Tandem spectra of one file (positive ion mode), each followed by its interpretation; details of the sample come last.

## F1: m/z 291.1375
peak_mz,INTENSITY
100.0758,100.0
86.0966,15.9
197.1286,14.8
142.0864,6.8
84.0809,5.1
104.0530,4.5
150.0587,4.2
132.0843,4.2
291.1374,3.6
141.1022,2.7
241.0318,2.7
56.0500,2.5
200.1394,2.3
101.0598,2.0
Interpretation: Likely formula C12H22N2O4S ([M+H]+, ion C12H23N2O4S+). Class: Carboxylic acids and derivatives. Retention 2.2 min.
Structure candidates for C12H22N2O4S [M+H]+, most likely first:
CSCCC(NC(=O)CCCCNC(C)=O)C(=O)O (in silico) 0.19
something else 0.81
Peaks:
84.0809 C5H10N+
86.0966 C5H12N+
100.0758 C5H10NO+
104.0530 C4H10NS+
132.0843 C6H14NS+
142.0864 C7H12NO2+
150.0587 C5H12NO2S+
197.1286 C10H17N2O2+
291.1374 precursor

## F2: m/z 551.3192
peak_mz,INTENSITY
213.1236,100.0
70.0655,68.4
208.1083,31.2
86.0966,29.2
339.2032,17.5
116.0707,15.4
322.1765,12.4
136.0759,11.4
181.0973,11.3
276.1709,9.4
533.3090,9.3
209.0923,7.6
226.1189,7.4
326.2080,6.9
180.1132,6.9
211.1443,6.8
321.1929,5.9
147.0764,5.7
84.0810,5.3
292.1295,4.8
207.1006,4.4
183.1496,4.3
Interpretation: Likely formula C26H42N6O7 ([M+H]+, ion C26H43N6O7+). Retention 2.2 min.
Structure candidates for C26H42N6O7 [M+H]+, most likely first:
CC(C)CC(NC(=O)C1CCCN1C(=O)C(N)CCC(N)=O)C(=O)N1CCCC1C(=O)N1CCCC1C(=O)O (in silico) 0.08
CCC(C)C(NC(=O)C(CCC(N)=O)NC(=O)C1CCCN1)C(=O)N1CCCC1C(=O)N1CCCC1C(=O)O (in silico) 0.03
CCC(C)C(NC(=O)C1CCCN1C(=O)C(N)CCC(N)=O)C(=O)N1CCCC1C(=O)N1CCCC1C(=O)O (in silico) 0.03
something else 0.86
Peaks:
70.0655 C4H8N+
84.0810 C5H10N+
86.0966 C5H12N+
116.0707 C5H10NO2+
136.0759 C8H10NO+
147.0764 C5H11N2O3+
180.1132 C9H14N3O+
181.0973 C9H13N2O2+
183.1496 C10H19N2O+
208.1083 C10H14N3O2+
209.0923 C10H13N2O3+
211.1443 C11H19N2O2+
213.1236 C10H17N2O3+
226.1189 C10H16N3O3+
276.1709 C15H22N3O2+
292.1295 C14H18N3O4+
321.1929 C16H25N4O3+
322.1765 C16H24N3O4+
326.2080 C16H28N3O4+
339.2032 C16H27N4O4+
533.3090 C26H41N6O6+

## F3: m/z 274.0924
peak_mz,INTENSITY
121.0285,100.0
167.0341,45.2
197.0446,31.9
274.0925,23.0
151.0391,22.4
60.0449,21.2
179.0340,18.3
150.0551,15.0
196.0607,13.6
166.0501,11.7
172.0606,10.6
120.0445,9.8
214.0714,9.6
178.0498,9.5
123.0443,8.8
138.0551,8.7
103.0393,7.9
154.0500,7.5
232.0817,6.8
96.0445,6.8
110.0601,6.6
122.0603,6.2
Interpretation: Likely formula C11H19NO9 ([M+H-2H2O]+, ion C11H16NO7+). Class: Organooxygen compounds. Retention 2.3 min.
Structure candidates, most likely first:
N-acetylneuraminate, CC(=O)NC1C(O)CC(O)(C(=O)O)OC1C(O)C(O)CO as [M+H-2H2O]+ 0.30
5-N-Acetyl-2-deoxy-2,3-didehydro-neuraminic acid, CC(=O)NC1C(O)C=C(C(=O)O)OC1C(O)C(O)CO as [M+H-H2O]+ 0.21
N-acetyl-2,7-anhydro-alpha-neuraminic acid, CC(=O)NC1C(O)CC2(C(=O)O)OC(C(O)CO)C1O2 as [M+H-H2O]+ 0.04
CC(=O)NC1C2CC(O)(OC1C(O)C(O)CO)C(=O)O2 as [M+H-H2O]+ 0.04
something else 0.41
Peaks:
60.0449 C2H6NO+
96.0445 C5H6NO+
103.0393 C4H7O3+
110.0601 C6H8NO+
120.0445 C7H6NO+
121.0285 C7H5O2+
122.0603 C7H8NO+
123.0443 C7H7O2+
138.0551 C7H8NO2+
150.0551 C8H8NO2+
151.0391 C8H7O3+
154.0500 C7H8NO3+
166.0501 C8H8NO3+
167.0341 C8H7O4+
172.0606 C7H10NO4+
178.0498 C9H8NO3+
179.0340 C9H7O4+
196.0607 C9H10NO4+
197.0446 C9H9O5+
214.0714 C9H12NO5+
232.0817 C9H14NO6+
274.0925 precursor

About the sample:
Study organism: Bacteria
Instrument: Q Exactive
Run details: strain: JB182; treatment: iron added
Title: Cheese culture extracts 20190516
Accession: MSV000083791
